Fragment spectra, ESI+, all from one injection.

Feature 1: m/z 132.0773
major: 90.0561 [C3H8NO2+ (CH2N2 lost)], 132.0771 [C4H10N3O2+ precursor]. moderate: 87.0562 [C3H7N2O+ (CH3NO lost)], 114.0664 [C4H8N3O+ (H2O lost)]. minor: 57.0488, 58.0556, 69.0471, 72.0577, 86.0721, 86.0962, 87.0796, 115.0505.
Assignment: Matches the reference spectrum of Creatine. Formula C4H9N3O2, ion [M+H]+, structure CN(CC(=O)O)C(=N)N. Class: Carboxylic acids and derivatives. Retention 0.4 min.

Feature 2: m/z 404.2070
major: 387.1801 [C22H27O6+ (NH3 lost)]. moderate: 105.0695 [C8H9+], 121.0652 [C8H9O+], 267.1220 [C14H19O5+ (C8H11NO lost)], 387.0117. minor: 69.0349, 93.0693, 147.0644, 228.1964, 232.9916, 250.9713, 263.1000, 266.1531 [C18H20NO+ (C4H10O5 lost)], 267.1414, 281.1079, 351.2776, 369.1691, 369.3097, 387.1329, 387.2393, 387.2916, 404.2040 [C22H30NO6+ precursor].
Assignment: Likely formula C22H26O6 ([M+NH4]+, ion C22H30NO6+). Retention 0.6 min.
Chance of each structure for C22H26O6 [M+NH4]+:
  Cc1ccc(C2OC3COC(c4ccc(C)cc4)OC3C(C(O)CO)O2)cc1 47%
  Cc1cccc(C2OC3COC(c4cccc(C)c4)OC3C(C(O)CO)O2)c1 6%
  Cc1ccccc1C1OC2COC(c3ccccc3C)OC2C(C(O)CO)O1 5%
  Cc1ccc(C2OCC(C3OC(c4ccc(C)cc4)OC3C(O)CO)O2)cc1 4%
  none of these 38%

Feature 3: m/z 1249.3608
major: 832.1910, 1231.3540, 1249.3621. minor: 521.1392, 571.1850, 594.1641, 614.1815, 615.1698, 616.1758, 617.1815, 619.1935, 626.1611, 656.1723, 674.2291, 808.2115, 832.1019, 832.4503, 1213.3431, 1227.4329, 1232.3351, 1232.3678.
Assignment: Unknown. Retention 0.8 min.

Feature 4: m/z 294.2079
major: 161.0957 [C11H13O+ (C6H15NO2 lost)], 203.1065, 221.1176 [C13H17O3+ (C4H11N lost)]. moderate: 165.0535, 179.1061 [C11H15O2+ (C6H13NO lost)], 277.1794 [C17H25O3+ (NH3 lost)], 294.2068 [C17H28NO3+ precursor]. minor: 57.0727, 133.1012, 135.0811, 137.0592 [C8H9O2+ (C9H19NO lost)], 161.0644, 163.0755, 175.1116 [C12H15O+ (C5H13NO2 lost)], 195.0345, 219.1367, 239.1329, 277.2139.
Assignment: Composition C17H28NO3+; not identified further. Likely class: Benzene and substituted derivatives. Retention 0.9 min.

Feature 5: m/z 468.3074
major: 184.0730, 422.3302, 468.3099 [C22H47NO7P+ precursor]. moderate: 195.0366, 371.0517, 450.2889. minor: 59.0624, 86.0966, 104.1083, 104.1173, 175.0137, 235.0019, 268.2627 [C17H34NO+], 283.1684 [C12H28O5P+ (C10H19NO2 lost)], 310.9947, 329.0053, 335.2921, 353.0569, 371.2003, 422.2682 [C20H41NO6P+ (C2H6O lost)], 422.2885.
Assignment: lysophosphatidylcholine; LPC 14:0; C22H46NO7P; [M+H]+. Retention 1.0 min.

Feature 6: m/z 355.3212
major: 295.0365, 319.3015 [C22H39O+ (2 H2O lost)], 337.3126 [C22H41O2+ (H2O lost)], 355.3203 [C22H43O3+ precursor]. moderate: 57.0719, 69.0711, 71.0863 [C5H11+], 83.0854 [C6H11+], 97.1026, 147.1143, 149.1327 [C11H17+], 155.1438 [C10H19O+], 192.9294, 235.2032, 279.0903, 301.3001, 337.2109. minor: 59.0618, 109.1010 [C8H13+], 189.1610, 207.1761, 210.9440.
Assignment: Composition C22H43O3+; not identified further. Retention 1.3 min.

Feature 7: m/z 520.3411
major: 184.0737, 520.3416 [C26H51NO7P+ precursor]. moderate: 502.3315 [C26H49NO6P+ (H2O lost)]. minor: 86.0973, 104.1076 [C5H14NO+], 124.9997, 166.0627, 258.1115, 337.2747, 443.2579, 482.3262 [C23H49NO7P+ (C3H2 lost)], 518.7042.
Assignment: [M+H]+ of LPC 18:2, C26H50NO7P (rule-based lipid annotation). The chain is known only by its carbons and double bonds. Retention 1.3 min.

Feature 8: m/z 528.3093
major: 387.2911 [C25H39O3+ (C2H8NO4P lost)], 496.3403, 528.3109 [C27H47NO7P+ precursor]. moderate: 184.0727, 365.2699 [C22H37O4+ (C5H10NO3P lost)]. minor: 131.0839, 313.2747, 356.2954, 478.3350, 489.3873, 506.2083, 506.2928, 510.3019.
Assignment: Composition C27H47NO7P+; not identified further. Retention 1.4 min.

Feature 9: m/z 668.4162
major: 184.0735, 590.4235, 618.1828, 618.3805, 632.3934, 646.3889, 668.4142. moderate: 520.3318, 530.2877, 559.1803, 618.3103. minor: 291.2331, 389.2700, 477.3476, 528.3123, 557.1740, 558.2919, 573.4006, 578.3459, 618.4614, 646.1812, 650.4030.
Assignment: Not annotated. Retention 1.4 min.

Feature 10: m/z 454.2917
major: 313.2737 [C19H37O3+ (C2H8NO4P lost)], 421.3540, 426.3585, 454.2940 [C21H45NO7P+ precursor]. moderate: 436.2840 [C21H43NO6P+ (H2O lost)], 438.3796. minor: 62.0623, 155.0116, 198.0518, 216.0617, 239.1499, 239.2363, 257.2552, 282.2793 [C18H36NO+ (C3H9O6P lost)], 361.1405, 367.2873, 393.2415 [C19H38O6P+ (C2H7NO lost)], 419.3506, 426.3084, 438.1813, 438.2945.
Assignment: Fragments are those of a lysophosphatidylethanolamine. Mass fits LPE 16:0, C21H44NO7P, as [M+H]+. Branching and the place of the chain on the backbone are not determined. Retention 1.8 min.

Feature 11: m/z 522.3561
major: 184.0737, 522.3560 [C26H53NO7P+ precursor]. moderate: 504.3459 [C26H51NO6P+ (H2O lost)]. minor: 86.0978, 104.1081 [C5H14NO+], 125.0009, 166.0624, 258.1109, 339.2907 [C21H39O3+ (C5H14NO4P lost)], 445.2716, 520.7122.
Assignment: Fragments are those of a lysophosphatidylcholine. Mass fits LPC 18:1, C26H52NO7P, as [M+H]+. The chain is known only by its carbons and double bonds. Retention 1.8 min.

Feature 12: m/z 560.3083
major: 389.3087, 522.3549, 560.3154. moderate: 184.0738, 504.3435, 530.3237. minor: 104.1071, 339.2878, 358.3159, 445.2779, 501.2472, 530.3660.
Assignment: Unassigned. Retention 1.8 min.

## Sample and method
Species: Rattus norvegicus
Preparation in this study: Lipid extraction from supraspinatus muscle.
Setting: right shoulder
Time: 30 days after surgery
Health: rotator cuff tear
Material: supraspinatus muscle
Title: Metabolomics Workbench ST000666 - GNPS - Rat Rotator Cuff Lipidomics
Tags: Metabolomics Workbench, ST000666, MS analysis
